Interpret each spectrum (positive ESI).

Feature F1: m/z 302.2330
228.196 : 999 "C13H26NO2+ (C3H6O2 lost)"
210.185 : 679 "C13H24NO+ (C3H8O3 lost)"
175.148 : 641 "C13H19+ (C3H13NO4 lost)"
285.206 : 535 "C16H29O4+ (NH3 lost)"
95.086 : 479 "C7H11+"
193.159 : 421 "C13H21O+ (C3H11NO3 lost)"
109.101 : 395 "C8H13+ (C8H19NO4 lost)"
83.086 : 245 "C6H11+"
81.070 : 237 "C6H9+"
302.234 : 229 "C16H32NO4+ (precursor)"
211.170 : 224 "C13H23O2+ (C3H9NO2 lost)"
97.101 : 189 "C7H13+"
133.101 : 147 "C10H13+ (C6H19NO4 lost)"
119.086 : 147 "C9H11+ (C7H21NO4 lost)"
Result: Composition C16H32NO4+; not identified further. RT = 7.5 min

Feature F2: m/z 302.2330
228.196 : 999 "C13H26NO2+ (C3H6O2 lost)"
175.148 : 722 "C13H19+ (C3H13NO4 lost)"
210.185 : 717 "C13H24NO+ (C3H8O3 lost)"
95.086 : 518 "C7H11+"
285.206 : 489 "C16H29O4+ (NH3 lost)"
109.101 : 382 "C8H13+ (C8H19NO4 lost)"
193.159 : 360 "C13H21O+ (C3H11NO3 lost)"
81.070 : 249 "C6H9+"
83.086 : 231 "C6H11+"
302.234 : 212 "C16H32NO4+ (precursor)"
211.169 : 204 "C13H23O2+ (C3H9NO2 lost)"
97.101 : 188 "C7H13+"
133.101 : 153 "C10H13+ (C6H19NO4 lost)"
119.086 : 130 "C9H11+ (C7H21NO4 lost)"
Result: Composition C16H32NO4+; not identified further. RT = 7.6 min

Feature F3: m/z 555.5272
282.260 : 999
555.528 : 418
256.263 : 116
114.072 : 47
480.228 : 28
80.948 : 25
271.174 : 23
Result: Unassigned. RT = 8.1 min

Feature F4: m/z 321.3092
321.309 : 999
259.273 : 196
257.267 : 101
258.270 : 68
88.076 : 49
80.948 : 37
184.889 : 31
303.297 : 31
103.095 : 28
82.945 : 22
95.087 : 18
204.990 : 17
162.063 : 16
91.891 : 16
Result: Unknown. RT = 8.3 min

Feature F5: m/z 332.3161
332.316 : 999 "C19H42NO3+ (precursor)"
88.076 : 213 "C4H10NO+"
270.279 : 109 "C17H36NO+ (C2H6O2 lost)"
150.113 : 101 "C6H16NO3+ (C13H26 lost)"
132.102 : 23 "C6H14NO2+"
80.948 : 22
85.101 : 15 "C6H13+"
130.149 : 8
314.305 : 8
330.785 : 7
102.091 : 6
114.072 : 6
82.945 : 5
Result: Composition C19H42NO3+; not identified further. RT = 8.3 min

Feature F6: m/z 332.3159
332.317 : 999 "C19H42NO3+ (precursor)"
270.279 : 250 "C17H36NO+ (C2H6O2 lost)"
88.076 : 121 "C4H10NO+"
102.092 : 106 "C5H12NO+"
80.948 : 52
150.113 : 34 "C6H16NO3+ (C13H26 lost)"
314.305 : 25 "C19H40NO2+ (H2O lost)"
271.283 : 20
316.387 : 18
85.101 : 13 "C6H13+"
109.101 : 13 "C8H13+"
82.945 : 13
106.087 : 13 "C4H12NO2+"
200.048 : 13
Result: Tentative composition C19H42NO3+. RT = 8.4 min

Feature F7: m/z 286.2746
268.264 : 999 "C17H34NO+ (H2O lost)"
286.274 : 520 "C17H36NO2+ (precursor)"
86.060 : 331 "C4H8NO+"
100.076 : 187 "C5H10NO+ (C12H26O lost)"
104.071 : 41 "C4H10NO2+ (C13H26 lost)"
85.101 : 37
233.154 : 12
Result: Ion C17H36NO2+, likely [M+H]+ of C17H35NO2; structure open. RT = 8.5 min

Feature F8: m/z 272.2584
254.248 : 999 "C16H32NO+ (H2O lost)"
272.259 : 319 "C16H34NO2+ (precursor)"
100.076 : 140 "C5H10NO+ (C11H24O lost)"
86.059 : 44 "C4H8NO+ (C12H26O lost)"
212.236 : 14
88.075 : 14
118.086 : 12
Result: Ion C16H34NO2+, likely [M+H]+ of C16H33NO2; structure open. RT = 8.6 min.
Chance of each structure for C16H33NO2 [M+H]+: CCCCCCCCCCCCN1CCOC(O)C1 (in silico), p=0.11 | not listed, p=0.89

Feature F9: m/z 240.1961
130.159 : 999 "C8H20N+ (C6H6O2 lost)"
111.044 : 705 "C6H7O2+ (C8H19N lost)"
128.144 : 109 "C8H18N+ (C6H8O2 lost)"
240.195 : 80 "C14H26NO2+ (precursor)"
100.112 : 63 "C6H14N+ (C8H12O2 lost)"
167.154 : 29
126.128 : 11
80.948 : 10
Result: Ion C14H26NO2+, likely [M+H]+ of C14H25NO2; structure open. RT = 8.6 min.
Chance of each structure for C14H25NO2 [M+H]+: [5-[(octylamino)methyl]furan-2-yl]methanol, CCCCCCCCNCc1ccc(CO)o1, p=0.45 | [5-[(dibutylamino)methyl]furan-2-yl]methanol, CCCCN(CCCC)Cc1ccc(CO)o1, p=0.24 | [5-[[bis(2-methylpropyl)amino]methyl]furan-2-yl]methanol, CC(C)CN(Cc1ccc(CO)o1)CC(C)C, p=0.04 | not listed, p=0.27

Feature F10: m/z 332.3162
332.316 : 999 "C19H42NO3+ (precursor)"
270.280 : 176 "C17H36NO+ (C2H6O2 lost)"
88.076 : 142 "C4H10NO+"
150.113 : 66 "C6H16NO3+ (C13H26 lost)"
132.102 : 35 "C6H14NO2+"
80.948 : 30
288.290 : 18 "C17H38NO2+ (C2H4O lost)"
314.306 : 17 "C19H40NO2+ (H2O lost)"
102.091 : 14 "C5H12NO+"
113.060 : 14 "C6H9O2+"
85.101 : 11 "C6H13+"
204.147 : 10
82.945 : 9
114.092 : 8 "C6H12NO+"
Result: Composition C19H42NO3+; not identified further. RT = 8.6 min

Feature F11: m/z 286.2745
268.264 : 999 "C17H34NO+ (H2O lost)"
100.076 : 748 "C5H10NO+ (C12H26O lost)"
286.274 : 496 "C17H36NO2+ (precursor)"
86.060 : 90 "C4H8NO+"
118.086 : 75 "C5H12NO2+ (C12H24 lost)"
80.948 : 17
104.070 : 17
200.165 : 16
88.076 : 13
Result: Ion C17H36NO2+, likely [M+H]+ of C17H35NO2; structure open. RT = 8.7 min

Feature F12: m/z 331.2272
203.143 : 999 "C14H19O+ (C7H12O2 lost)"
215.143 : 408 "C15H19O+ (C6H12O2 lost)"
233.154 : 401 "C15H21O2+ (C6H10O lost)"
200.165 : 320
185.133 : 293 "C14H17+ (C7H14O3 lost)"
191.143 : 268 "C13H19O+ (C8H12O2 lost)"
161.133 : 237 "C12H17+ (C9H14O3 lost)"
141.091 : 227 "C8H13O2+ (C13H18O lost)"
313.216 : 191 "C21H29O2+ (H2O lost)"
270.280 : 106
123.081 : 100 "C8H11O+"
265.196 : 94 "C20H25+ (CH6O3 lost)"
80.948 : 92
301.218 : 91
Result: Composition C21H31O3+; not identified further. RT = 8.7 min

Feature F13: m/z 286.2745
268.264 : 999 "C17H34NO+ (H2O lost)"
286.274 : 390 "C17H36NO2+ (precursor)"
86.060 : 241 "C4H8NO+"
100.076 : 85 "C5H10NO+ (C12H26O lost)"
104.071 : 26
85.101 : 17
Result: Ion C17H36NO2+, likely [M+H]+ of C17H35NO2; structure open. RT = 8.8 min

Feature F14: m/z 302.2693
302.270 : 999 "C17H36NO3+ (precursor)"
88.076 : 314 "C4H10NO+"
242.248 : 299 "C15H32NO+ (C2H4O2 lost)"
134.081 : 47 "C5H12NO3+ (C12H24 lost)"
116.071 : 38 "C5H10NO2+ (C12H26O lost)"
284.258 : 30 "C17H34NO2+ (H2O lost)"
102.055 : 17 "C4H8NO2+"
80.948 : 16
95.086 : 10
130.086 : 9
239.129 : 8
97.065 : 8
267.196 : 7
109.102 : 7
Result: Composition C17H36NO3+; not identified further. Likely class: Carboxylic acids and derivatives. RT = 8.8 min

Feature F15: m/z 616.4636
117.091 : 999 "C6H13O2+"
175.133 : 473 "C9H19O3+"
233.176 : 190 "C12H25O4+"
115.075 : 154 "C6H11O2+"
99.081 : 73 "C6H11O+"
291.217 : 59 "C15H31O5+"
101.096 : 47 "C6H13O+"
280.188 : 45
427.305 : 43
367.269 : 27
332.087 : 25
87.939 : 20
118.989 : 20
Result: [M+NH4]+ of C30H62O11: PPG (10), CC(O)COC(C)COC(C)COC(C)COC(C)COC(C)COC(C)COC(C)COC(C)COC(C)CO, or an isomer much like it. Likely class: Organooxygen compounds. RT = 9.0 min.
Chance of each structure for C30H62O11 [M+NH4]+: PPG (10), CC(O)COC(C)COC(C)COC(C)COC(C)COC(C)COC(C)COC(C)COC(C)COC(C)CO, p=0.47 | CC(O)COC(C)COC(C)COC(C)COC(C)COCC(C)OCC(C)OCC(C)OCC(C)OCC(C)O, p=0.10 | not listed, p=0.43

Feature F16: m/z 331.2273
203.143 : 999 "C14H19O+ (C7H12O2 lost)"
215.143 : 371 "C15H19O+ (C6H12O2 lost)"
233.154 : 367 "C15H21O2+ (C6H10O lost)"
191.143 : 322 "C13H19O+ (C8H12O2 lost)"
141.091 : 284 "C8H13O2+ (C13H18O lost)"
185.133 : 228 "C14H17+ (C7H14O3 lost)"
313.216 : 189 "C21H29O2+ (H2O lost)"
161.133 : 108 "C12H17+ (C9H14O3 lost)"
123.081 : 97 "C8H11O+"
265.195 : 97 "C20H25+ (CH6O3 lost)"
301.217 : 87 "C20H29O2+ (CH2O lost)"
283.206 : 86 "C20H27O+ (CH4O2 lost)"
95.086 : 82 "C7H11+"
175.148 : 76 "C13H19+ (C8H12O3 lost)"
Result: Composition C21H31O3+; not identified further. RT = 9.0 min

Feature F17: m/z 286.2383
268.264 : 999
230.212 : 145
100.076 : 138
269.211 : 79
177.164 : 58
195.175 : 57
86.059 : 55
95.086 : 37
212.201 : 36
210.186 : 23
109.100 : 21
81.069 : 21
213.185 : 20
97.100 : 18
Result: Not annotated. RT = 9.1 min

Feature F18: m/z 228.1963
95.086 : 999 "C7H11+ (C6H15NO2 lost)"
175.148 : 667 "C13H19+ (2 H2O + NH3 lost)"
109.101 : 639 "C8H13+ (C5H13NO2 lost)"
81.070 : 392 "C6H9+ (C7H17NO2 lost)"
83.086 : 327 "C6H11+ (C7H15NO2 lost)"
193.159 : 269 "C13H21O+ (H2O + NH3 lost)"
97.101 : 267 "C7H13+ (C6H13NO2 lost)"
133.101 : 226 "C10H13+ (C3H13NO2 lost)"
119.086 : 187 "C9H11+ (C4H15NO2 lost)"
93.070 : 132 "C7H9+ (C6H17NO2 lost)"
147.117 : 123 "C11H15+ (C2H11NO2 lost)"
228.196 : 118 "C13H26NO2+ (precursor)"
151.148 : 102 "C11H19+ (C2H7NO2 lost)"
111.080 : 100 "C7H11O+ (C6H15NO lost)"
Result: Composition C13H26NO2+; not identified further. RT = 9.2 min

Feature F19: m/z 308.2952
140.107 : 999 "C8H14NO+ (C12H24 lost)"
308.295 : 289 "C20H38NO+ (precursor)"
114.091 : 136 "C6H12NO+ (C14H26 lost)"
112.112 : 94 "C7H14N+ (C13H24O lost)"
83.086 : 10
Result: Composition C20H38NO+; not identified further. RT = 9.2 min

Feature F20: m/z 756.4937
285.243 : 999 "C17H33O3+"
495.442 : 371 "C31H59O4+"
95.086 : 118 "C7H11+"
511.257 : 114 "C23H43O10S+"
211.206 : 105 "C14H27O+"
109.101 : 84 "C8H13+"
81.070 : 82 "C6H9+"
85.101 : 78 "C6H13+"
229.216 : 46 "C14H29O2+"
123.117 : 45 "C9H15+"
83.086 : 35
97.101 : 35
111.117 : 32
437.222 : 30
Result: sulfoquinovosyldiacylglycerol; SQDG 14:0_14:0; C37H70O12S; [M+NH4]+. RT = 9.2 min

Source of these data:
Sample origin: Pseudo-nitzschia cuspidata
Mass spectrometer: Q Exactive
Method: Q Exactive
Treatment: jasmonic acid
Title: 220420 PcuspJA EnvMetabOrbi
Tags: Ocean
Repository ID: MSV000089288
